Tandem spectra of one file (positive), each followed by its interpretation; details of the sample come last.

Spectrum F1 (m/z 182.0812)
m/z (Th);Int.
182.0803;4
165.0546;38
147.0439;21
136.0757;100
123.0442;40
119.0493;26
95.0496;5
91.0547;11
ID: [M+H]+, C9H11NO3, NC(Cc1ccc(O)cc1)C(=O)O, Tyrosine [level 2]. Elutes at 0.9 min.

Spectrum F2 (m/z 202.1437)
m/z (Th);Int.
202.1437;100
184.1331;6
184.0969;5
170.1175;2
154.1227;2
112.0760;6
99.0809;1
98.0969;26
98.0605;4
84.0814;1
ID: Ion formula C10H20NO3+; adduct and structure open. Elutes at 1.0 min.

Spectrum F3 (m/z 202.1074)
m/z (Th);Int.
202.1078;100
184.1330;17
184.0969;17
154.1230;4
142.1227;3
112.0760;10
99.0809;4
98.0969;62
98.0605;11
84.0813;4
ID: Ion formula C9H16NO4+; adduct and structure open. Elutes at 1.0 min.

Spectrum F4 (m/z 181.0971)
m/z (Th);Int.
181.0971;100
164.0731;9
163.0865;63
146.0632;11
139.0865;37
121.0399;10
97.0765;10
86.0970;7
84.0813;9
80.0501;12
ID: Ion formula C9H13N2O2+; adduct and structure open. Elutes at 1.1 min.

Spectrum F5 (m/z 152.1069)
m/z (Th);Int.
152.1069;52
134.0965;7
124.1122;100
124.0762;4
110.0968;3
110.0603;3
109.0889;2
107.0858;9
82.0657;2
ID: Ion formula C9H14NO+; adduct and structure open. Elutes at 1.1 min.

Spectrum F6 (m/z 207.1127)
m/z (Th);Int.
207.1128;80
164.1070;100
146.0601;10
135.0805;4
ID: Ion formula C11H15N2O2+; adduct and structure open. Elutes at 1.3 min.

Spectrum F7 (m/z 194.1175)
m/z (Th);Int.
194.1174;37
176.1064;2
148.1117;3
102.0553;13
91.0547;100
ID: Ion formula C11H16NO2+; adduct and structure open. Elutes at 1.8 min.

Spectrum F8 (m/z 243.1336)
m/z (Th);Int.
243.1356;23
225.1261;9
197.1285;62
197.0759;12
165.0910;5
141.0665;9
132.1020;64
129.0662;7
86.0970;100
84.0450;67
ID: C11H19N2O4+; most likely C11H18N2O4 as [M+H]+. No structure assigned. Elutes at 2.0 min.
Possible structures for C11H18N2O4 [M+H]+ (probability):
  3-(5-butan-2-yl-3,6-dioxopiperazin-2-yl)propanoic acid, CCC(C)C1NC(=O)C(CCC(=O)O)NC1=O, p=0.04
  PyroglutamylIsoleucine, CCC(C)C(NC(=O)C1CCC(=O)N1)C(=O)O, p=0.04
  Pyroglutamylleucine, CC(C)CC(NC(=O)C1CCC(=O)N1)C(=O)O, p=0.04
  none of these, p=0.88

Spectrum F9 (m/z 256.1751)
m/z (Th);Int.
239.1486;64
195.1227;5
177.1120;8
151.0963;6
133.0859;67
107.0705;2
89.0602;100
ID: Best structure, with high confidence: pentaethylene glycol, OCCOCCOCCOCCOCCO (C10H22O6, [M+NH4]+). Elutes at 2.3 min.
Possible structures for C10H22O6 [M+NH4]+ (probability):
  pentaethylene glycol, OCCOCCOCCOCCOCCO, p=0.91
  none of these, p=0.09

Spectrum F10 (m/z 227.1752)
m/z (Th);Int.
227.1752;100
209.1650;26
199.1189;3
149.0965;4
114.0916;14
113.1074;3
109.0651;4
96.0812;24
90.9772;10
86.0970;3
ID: Tentative composition C12H23N2O2+. Elutes at 2.5 min.

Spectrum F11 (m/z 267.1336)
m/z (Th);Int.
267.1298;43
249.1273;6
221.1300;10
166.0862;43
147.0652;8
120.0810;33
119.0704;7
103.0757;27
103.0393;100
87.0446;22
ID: C13H19N2O4+; most likely C13H18N2O4 as [M+H]+. No structure assigned. Elutes at 2.5 min.

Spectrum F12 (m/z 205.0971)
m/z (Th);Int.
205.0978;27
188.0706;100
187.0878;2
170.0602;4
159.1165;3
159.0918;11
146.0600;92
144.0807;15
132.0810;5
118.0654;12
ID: [M+H]+, C11H12N2O2, NC(Cc1c[nH]c2ccccc12)C(=O)O, Tryptophan [level 2] Alternative with the same formula: O=C(O)CNCc1c[nH]c2ccccc12. Elutes at 2.5 min.

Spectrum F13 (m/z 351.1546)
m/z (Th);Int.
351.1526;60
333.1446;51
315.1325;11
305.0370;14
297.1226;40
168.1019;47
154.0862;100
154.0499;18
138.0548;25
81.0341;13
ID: Unknown. Elutes at 2.6 min.

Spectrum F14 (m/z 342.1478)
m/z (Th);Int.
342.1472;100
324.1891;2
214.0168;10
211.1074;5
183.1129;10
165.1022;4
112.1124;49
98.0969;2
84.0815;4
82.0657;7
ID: Best structure, with high confidence: Sulpiride, CCN1CCCC1CNC(=O)c1cc(S(N)(=O)=O)ccc1OC (C15H23N3O4S, [M+H]+). Elutes at 2.6 min.
Possible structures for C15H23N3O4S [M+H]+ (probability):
  Sulpiride, CCN1CCCC1CNC(=O)c1cc(S(N)(=O)=O)ccc1OC, p=0.93
  none of these, p=0.07

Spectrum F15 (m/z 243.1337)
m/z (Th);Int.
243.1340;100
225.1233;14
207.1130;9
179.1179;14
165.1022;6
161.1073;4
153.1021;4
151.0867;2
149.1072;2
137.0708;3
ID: C11H19N2O4+; most likely C11H18N2O4 as [M+H]+. No structure assigned. Elutes at 2.7 min.

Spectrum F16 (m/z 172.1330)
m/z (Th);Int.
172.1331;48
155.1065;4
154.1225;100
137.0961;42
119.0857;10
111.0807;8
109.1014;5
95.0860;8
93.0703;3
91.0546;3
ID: C9H17NO2, seen as [M+H]+. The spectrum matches gabapentin, NCC1(CC(=O)O)CCCCC1 (MSI level 2). Elutes at 2.7 min.

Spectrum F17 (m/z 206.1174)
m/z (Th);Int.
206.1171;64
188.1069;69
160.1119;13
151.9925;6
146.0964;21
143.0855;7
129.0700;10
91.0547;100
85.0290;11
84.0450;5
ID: Ion formula C12H16NO2+; adduct and structure open. Elutes at 2.8 min.

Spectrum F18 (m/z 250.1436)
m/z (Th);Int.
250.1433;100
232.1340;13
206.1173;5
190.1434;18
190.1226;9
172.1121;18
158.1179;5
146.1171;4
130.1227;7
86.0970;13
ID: Ion formula C14H20NO3+; adduct and structure open. Elutes at 2.8 min.

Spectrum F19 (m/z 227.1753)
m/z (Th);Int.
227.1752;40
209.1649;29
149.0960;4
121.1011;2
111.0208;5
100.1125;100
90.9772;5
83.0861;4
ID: Ion formula C12H23N2O2+; adduct and structure open. Elutes at 2.9 min.

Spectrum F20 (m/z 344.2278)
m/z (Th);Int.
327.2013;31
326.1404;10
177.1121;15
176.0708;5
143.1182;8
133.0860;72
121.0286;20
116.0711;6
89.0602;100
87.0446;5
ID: Best structure, with high confidence: heptaethylene glycol, OCCOCCOCCOCCOCCOCCOCCO (C14H30O8, [M+NH4]+). Elutes at 2.9 min.
Possible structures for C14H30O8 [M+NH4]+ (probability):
  heptaethylene glycol, OCCOCCOCCOCCOCCOCCOCCO, p=0.93
  none of these, p=0.07

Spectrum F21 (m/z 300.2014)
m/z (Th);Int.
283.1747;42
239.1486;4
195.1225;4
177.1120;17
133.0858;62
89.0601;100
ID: Best structure, with high confidence: Hexaethylene glycol, OCCOCCOCCOCCOCCOCCO (C12H26O7, [M+NH4]+). Likely class: Organooxygen compounds. Elutes at 2.9 min.
Possible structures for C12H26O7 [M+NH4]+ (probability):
  Hexaethylene glycol, OCCOCCOCCOCCOCCOCCO, p=0.95
  none of these, p=0.05

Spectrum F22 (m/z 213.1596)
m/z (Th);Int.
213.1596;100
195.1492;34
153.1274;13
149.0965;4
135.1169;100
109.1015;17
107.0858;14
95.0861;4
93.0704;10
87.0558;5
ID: Ion formula C11H21N2O2+; adduct and structure open. Elutes at 2.9 min.

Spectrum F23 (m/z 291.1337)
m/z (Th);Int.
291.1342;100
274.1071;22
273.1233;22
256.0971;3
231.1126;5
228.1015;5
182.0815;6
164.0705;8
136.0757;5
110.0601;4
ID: Ion formula C15H19N2O4+; adduct and structure open. Elutes at 2.9 min.

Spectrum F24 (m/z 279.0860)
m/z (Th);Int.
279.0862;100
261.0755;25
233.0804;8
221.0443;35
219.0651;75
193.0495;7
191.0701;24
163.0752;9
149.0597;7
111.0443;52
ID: Ion formula C14H15O6+; adduct and structure open. Elutes at 3.1 min.

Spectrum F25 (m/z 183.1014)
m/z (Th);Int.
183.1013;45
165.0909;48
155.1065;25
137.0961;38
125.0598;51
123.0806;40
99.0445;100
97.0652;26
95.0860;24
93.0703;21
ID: Ion formula C10H15O3+; adduct and structure open. Elutes at 3.1 min.

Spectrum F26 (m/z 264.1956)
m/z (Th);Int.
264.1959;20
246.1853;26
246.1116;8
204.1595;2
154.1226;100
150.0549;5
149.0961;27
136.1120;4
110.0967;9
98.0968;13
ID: Ion formula C16H26NO2+; adduct and structure open. Elutes at 3.2 min.

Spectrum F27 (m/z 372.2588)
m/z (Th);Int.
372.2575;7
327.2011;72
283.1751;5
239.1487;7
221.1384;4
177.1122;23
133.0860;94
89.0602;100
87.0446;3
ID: C16H38NO8+; most likely C16H34O8 as [M+NH4]+. No structure assigned. Likely class: Organooxygen compounds. Elutes at 3.3 min.
Possible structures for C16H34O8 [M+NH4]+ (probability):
  CCOCCOCCOCCOCCOCCOCCOCCO, p=0.20
  none of these, p=0.80

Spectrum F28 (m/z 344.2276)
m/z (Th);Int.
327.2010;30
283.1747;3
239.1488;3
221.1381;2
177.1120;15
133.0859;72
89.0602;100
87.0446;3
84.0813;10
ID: Best structure, with high confidence: heptaethylene glycol, OCCOCCOCCOCCOCCOCCOCCO (C14H30O8, [M+NH4]+). Likely class: Organooxygen compounds. Elutes at 3.3 min.
Possible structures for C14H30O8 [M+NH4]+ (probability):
  heptaethylene glycol, OCCOCCOCCOCCOCCOCCOCCO, p=0.96
  none of these, p=0.04

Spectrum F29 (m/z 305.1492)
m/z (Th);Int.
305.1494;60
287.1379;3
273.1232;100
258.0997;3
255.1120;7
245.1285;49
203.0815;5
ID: C16H21N2O4+; most likely C16H20N2O4 as [M+H]+. No structure assigned. Elutes at 3.3 min.
Possible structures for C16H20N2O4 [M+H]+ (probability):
  Tomaymycin, CC=C1CC2C(OC)Nc3cc(O)c(OC)cc3C(=O)N2C1, p=0.39
  none of these, p=0.61

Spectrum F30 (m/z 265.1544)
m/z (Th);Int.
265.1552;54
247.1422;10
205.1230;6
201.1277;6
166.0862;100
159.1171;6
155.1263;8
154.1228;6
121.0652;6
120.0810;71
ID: Ion formula C14H21N2O3+; adduct and structure open. Elutes at 3.3 min.

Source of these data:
Source given for the study: environmental samples
Acquired on: Q Exactive
Study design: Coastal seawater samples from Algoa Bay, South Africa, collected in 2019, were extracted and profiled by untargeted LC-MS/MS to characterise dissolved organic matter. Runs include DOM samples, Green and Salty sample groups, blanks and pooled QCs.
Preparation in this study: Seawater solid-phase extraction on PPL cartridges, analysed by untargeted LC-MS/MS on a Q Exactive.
Extract: PPL solid-phase extraction
Material: coastal sea water DOM
Title: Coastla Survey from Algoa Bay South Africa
